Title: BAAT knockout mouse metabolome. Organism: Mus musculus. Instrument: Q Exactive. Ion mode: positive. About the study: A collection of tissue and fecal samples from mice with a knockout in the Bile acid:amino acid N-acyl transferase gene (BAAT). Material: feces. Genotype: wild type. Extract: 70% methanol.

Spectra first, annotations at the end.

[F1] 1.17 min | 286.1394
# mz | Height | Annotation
269.1125 | 21 | C12H17N2O5+ (NH3 lost)
223.0709 | 23 | C10H11N2O4+ (C2H9NO lost)
206.0445 | 28 | 
187.1071 | 11 | C8H15N2O3+ (C4H5NO2 lost)
178.0496 | 14 | C9H8NO3+
173.0918 | 17 | C7H13N2O3+
143.9518 | 5 | 
129.1024 | 16 | C6H13N2O+
124.0753 | 7 | C7H10NO+
116.0705 | 18 | C5H10NO2+
114.0546 | 5 | C5H8NO2+
108.0441 | 20 | C6H6NO+
84.0809 | 8 | C5H10N+
80.0495 | 8 | C5H6N+
72.0806 | 7 | C4H10N+
70.0650 | 100 | C4H8N+
[F2] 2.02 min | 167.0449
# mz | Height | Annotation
167.0446 | 63 | C7H7N2O3+ precursor
143.9266 | 3 | 
140.0339 | 100 | C6H6NO3+ (HCN lost)
125.0710 | 3 | 
122.0234 | 4 | 
121.1007 | 3 | 
121.0840 | 22 | 
121.0393 | 3 | 
120.0805 | 32 | 
107.9055 | 4 | 
107.0851 | 3 | 
107.0487 | 4 | 
104.0128 | 9 | 
103.0539 | 5 | 
94.0284 | 10 | C5H4NO+ (C2H3NO2 lost)
93.0695 | 4 | 
84.9593 | 6 | 
78.0336 | 3 | 
[F3] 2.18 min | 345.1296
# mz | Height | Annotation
345.1296 | 100 | C15H17N6O4+ precursor
302.1231 | 15 | C14H16N5O3+ (HNCO lost)
284.1143 | 6 | C14H14N5O2+ (CH3NO2 lost)
259.1179 | 12 | C13H15N4O2+ (C2H2N2O2 lost)
242.0912 | 4 | C13H12N3O2+
194.0669 | 4 | C7H8N5O2+
151.0610 | 6 | C6H7N4O+
150.0548 | 4 | C8H8NO2+
134.0597 | 5 | C8H8NO+
132.0442 | 23 | C8H6NO+
131.1664 | 3 | 
116.9226 | 4 | 
111.0548 | 4 | C5H7N2O+
106.0684 | 3 | 
91.0674 | 4 | 
[F4] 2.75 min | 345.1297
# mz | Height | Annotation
345.1296 | 100 | C15H17N6O4+ precursor
327.1176 | 2 | 
302.1241 | 16 | C14H16N5O3+ (HNCO lost)
284.1133 | 5 | C14H14N5O2+ (CH3NO2 lost)
259.1185 | 11 | C13H15N4O2+ (C2H2N2O2 lost)
257.1030 | 4 | C13H13N4O2+ (C2H4N2O2 lost)
242.0912 | 5 | C13H12N3O2+
232.1068 | 3 | C12H14N3O2+
194.0668 | 3 | C7H8N5O2+
151.0612 | 10 | C6H7N4O+
150.0548 | 4 | C8H8NO2+
134.0597 | 5 | C8H8NO+
132.0442 | 24 | C8H6NO+
126.0661 | 2 | C5H8N3O+
120.0441 | 3 | C7H6NO+
111.0550 | 4 | C5H7N2O+
106.0647 | 2 | C7H8N+
105.0574 | 2 | 
[F5] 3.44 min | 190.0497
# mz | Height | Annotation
190.0493 | 38 | C10H8NO3+ precursor
172.0382 | 2 | 
162.0547 | 100 | C9H8NO2+ (CO lost)
149.0238 | 4 | 
148.0399 | 4 | 
144.0443 | 8 | C9H6NO+ (CH2O2 lost)
134.0598 | 9 | C8H8NO+ (C2O2 lost)
128.0493 | 4 | 
119.0883 | 2 | 
116.0494 | 10 | C8H6N+ (C2H2O3 lost)
92.0491 | 2 | 
89.0384 | 2 | C7H5+
70.0647 | 2 | 
50.9879 | 1 | 
[F6] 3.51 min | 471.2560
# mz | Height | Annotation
471.2545 | 24 | C20H35N6O7+ precursor
453.2421 | 10 | 
437.2031 | 11 | 
357.2114 | 16 | C16H29N4O5+
340.1585 | 10 | 
323.1344 | 10 | C14H19N4O5+
260.1597 | 11 | C11H22N3O4+
243.1334 | 16 | C11H19N2O4+
242.1492 | 19 | C11H20N3O3+
195.0761 | 15 | C9H11N2O3+
132.1019 | 10 | C6H14NO2+
115.0866 | 10 | C5H11N2O+
101.0708 | 27 | C4H9N2O+
86.0964 | 27 | C5H12N+
84.0806 | 10 | C5H10N+
84.0443 | 29 | C4H6NO+
83.0602 | 10 | C4H7N2+
70.0650 | 100 | C4H8N+
[F7] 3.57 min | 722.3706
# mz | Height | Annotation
722.3704 | 54 | C33H52N7O11+ precursor
609.2861 | 9 | C27H41N6O10+
547.2318 | 4 | 
346.9677 | 4 | 
327.1660 | 5 | C14H23N4O5+
242.1133 | 5 | C10H16N3O4+
226.1178 | 12 | C10H16N3O3+
211.1436 | 7 | C11H19N2O2+
183.1496 | 4 | C10H19N2O+
182.0812 | 4 | 
169.0968 | 12 | C8H13N2O2+
141.1017 | 22 | C7H13N2O+
136.0754 | 3 | 
98.0596 | 4 | C5H8NO+
86.0963 | 19 | C5H12N+
84.0808 | 5 | C5H10N+
74.0598 | 11 | C3H8NO+
70.0650 | 100 | C4H8N+
[F8] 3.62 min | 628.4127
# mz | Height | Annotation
628.4118 | 100 | C28H54N9O7+ precursor
270.1909 | 6 | 
253.1651 | 37 | 
211.1547 | 8 | C10H19N4O+
185.1028 | 6 | C7H13N4O2+
147.0760 | 7 | C5H11N2O3+
130.0495 | 7 | C5H8NO3+
115.0863 | 10 | C5H11N2O+
113.0707 | 5 | C5H9N2O+
112.0862 | 11 | C5H10N3+
102.0550 | 4 | C4H8NO2+
95.0600 | 5 | C5H7N2+
86.0963 | 76 | C5H12N+
84.0805 | 4 | C5H10N+
84.0443 | 12 | C4H6NO+
72.0806 | 12 | C4H10N+
70.0650 | 46 | C4H8N+
69.0698 | 5 | C5H9+
[F9] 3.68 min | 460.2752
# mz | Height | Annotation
310.2121 | 15 | C16H28N3O3+
246.1442 | 22 | C10H20N3O4+
230.0770 | 4 | C8H12N3O5+
229.1187 | 4 | C10H17N2O4+
215.1388 | 7 | C10H19N2O3+
197.1281 | 12 | C10H17N2O2+
187.1435 | 15 | C9H19N2O2+
163.0751 | 7 | C10H11O2+
143.1176 | 4 | 
142.1220 | 5 | C8H16NO+
137.0595 | 6 | C8H9O2+
133.0605 | 17 | C4H9N2O3+
87.0549 | 4 | 
86.0962 | 100 | C5H12N+
84.0807 | 4 | 
74.0599 | 4 | C3H8NO+
72.0806 | 8 | C4H10N+
70.0650 | 5 | C4H8N+
[F10] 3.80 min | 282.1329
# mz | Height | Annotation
282.1324 | 9 | C14H20NO5+ precursor
262.0470 | 3 | 
194.9762 | 2 | 
179.0700 | 48 | C10H11O3+
168.0653 | 3 | 
137.0595 | 100 | C8H9O2+
134.0964 | 4 | C9H12N+
104.0705 | 17 | C4H10NO2+
100.0759 | 3 | 
87.0438 | 11 | C4H7O2+
86.0599 | 53 | C4H8NO+
[F11] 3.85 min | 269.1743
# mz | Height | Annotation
269.1740 | 100 | C15H25O4+ precursor
251.1639 | 19 | C15H23O3+ (H2O lost)
233.1526 | 30 | C15H21O2+ (2 H2O lost)
215.1426 | 11 | C15H19O+ (3 H2O lost)
191.1432 | 17 | C13H19O+ (C2H6O3 lost)
179.1059 | 18 | C11H15O2+ (C4H10O2 lost)
173.1321 | 11 | C13H17+ (C2H8O4 lost)
135.0800 | 16 | C9H11O+
133.1013 | 21 | C10H13+
119.0855 | 13 | C9H11+
109.1009 | 17 | C8H13+
107.0852 | 28 | C8H11+
105.0697 | 25 | C8H9+
95.0853 | 30 | C7H11+
93.0698 | 27 | C7H9+
81.0697 | 32 | C6H9+
69.0698 | 12 | C5H9+
67.0542 | 14 | C5H7+
[F12] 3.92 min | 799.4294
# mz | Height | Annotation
799.4279 | 32 | C34H59N10O12+ precursor
554.2888 | 16 | 
426.2334 | 14 | 
313.1501 | 11 | C13H21N4O5+
242.1495 | 7 | C11H20N3O3+
226.1181 | 12 | C10H16N3O3+
226.0810 | 5 | C9H12N3O4+
198.1241 | 6 | C9H16N3O2+
197.1284 | 6 | C10H17N2O2+
185.0911 | 8 | C8H13N2O3+
157.0973 | 14 | C7H13N2O2+
115.0864 | 9 | C5H11N2O+
101.0709 | 84 | C4H9N2O+
86.0963 | 37 | C5H12N+
84.0807 | 6 | C5H10N+
84.0443 | 78 | C4H6NO+
83.0604 | 6 | C4H7N2+
70.0651 | 100 | C4H8N+

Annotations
F1 (286.1394): Ion formula probably C12H20N3O5+. Confidence 0.62.
F2 (167.0449): Likely formula C7H6N2O3 ([M+H]+, ion C7H7N2O3+). Class: Pyridines and derivatives. Confidence 0.98.
Ranked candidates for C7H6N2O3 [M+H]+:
  0.14 6-carbamoylpyridine-2-carboxylic acid, NC(=O)c1cccc(C(=O)O)n1
  0.05 2-carbamoylpyridine-4-carboxylic acid, NC(=O)c1cc(C(=O)O)ccn1
  0.81 not listed
F3 (345.1296): Ion formula C15H17N6O4+; adduct and structure open. May be an in-source fragment.
F4 (345.1297): Ion formula C15H17N6O4+; adduct and structure open. May be an in-source fragment. Confidence 0.97.
F5 (190.0497): Neutral formula C10H7NO3 ([M+H]+); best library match Kynurenic acid, SMILES O=C(O)c1cc(=O)c2ccccc2[nH]1. Could also be 1-oxo-1,2-dihydroisoquinoline-3-carboxylic acid (O=C(O)c1cc2ccccc2c(=O)[nH]1). Belongs to Organoheterocyclic compounds / Quinolines and derivatives.
F6 (471.2560): Likely formula C20H34N6O7 ([M+H]+, ion C20H35N6O7+). Confidence 0.96.
Ranked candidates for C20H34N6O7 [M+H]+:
  0.09 CC(C)CC(NC(=O)C(CCC(N)=O)NC(=O)C1CCCN1C(=O)C(N)CC(N)=O)C(=O)O (in silico)
  0.04 CCC(C)C(NC(=O)C(CCC(N)=O)NC(=O)C1CCCN1C(=O)C(N)CC(N)=O)C(=O)O (in silico)
  0.87 not listed
F7 (722.3706): Likely formula C33H51N7O11 ([M+H]+, ion C33H52N7O11+). Class: Polypeptides. Confidence 0.91.
Ranked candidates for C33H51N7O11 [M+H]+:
  0.16 CC(C)CC(N)C(=O)N1CCCC1C(=O)NC(C)C(=O)NCC(=O)NC(C(=O)NC(C(=O)NC(Cc1ccc(O)cc1)C(=O)O)C(C)O)C(C)O (in silico)
  0.84 not listed
F8 (628.4127): Likely formula C28H53N9O7 ([M+H]+, ion C28H54N9O7+). Class: Polypeptides. Confidence 0.97.
Ranked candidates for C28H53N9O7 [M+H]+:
  0.09 CCC(C)C(N)C(=O)NC(CCCNC(=N)N)C(=O)NC(C(=O)NC(C(=O)NC(CCC(N)=O)C(=O)O)C(C)CC)C(C)C (in silico)
  0.04 CCC(C)C(NC(=O)C(NC(=O)C(CCCN=C(N)N)NC(=O)C(N)CC(C)C)C(C)C)C(=O)NC(CCC(N)=O)C(=O)O
  0.87 not listed
F9 (460.2752): Likely formula C20H37N5O7 ([M+H]+, ion C20H38N5O7+). Confidence 0.97.
Ranked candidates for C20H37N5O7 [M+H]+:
  0.11 CC(C)CC(N)C(=O)NC(C(=O)NC(CC(C)C)C(=O)NC(CC(N)=O)C(=O)O)C(C)O (in silico)
  0.89 not listed
F10 (282.1329): Ion formula C14H20NO5+; adduct and structure open. Confidence 1.00.
F11 (269.1743): Ion formula C15H25O4+; adduct and structure open.
Ranked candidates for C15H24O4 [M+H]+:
  0.07 CC1CCC2C(C)COC3OC4(C)CCC1C32OO4
  0.06 Deoxydihydro-artemisinin, CC1CCC2C(C)C(O)OC3OC4(C)CCC1C32O4
  0.87 not listed
F12 (799.4294): Likely formula C34H58N10O12 ([M+H]+, ion C34H59N10O12+). Confidence 0.90.
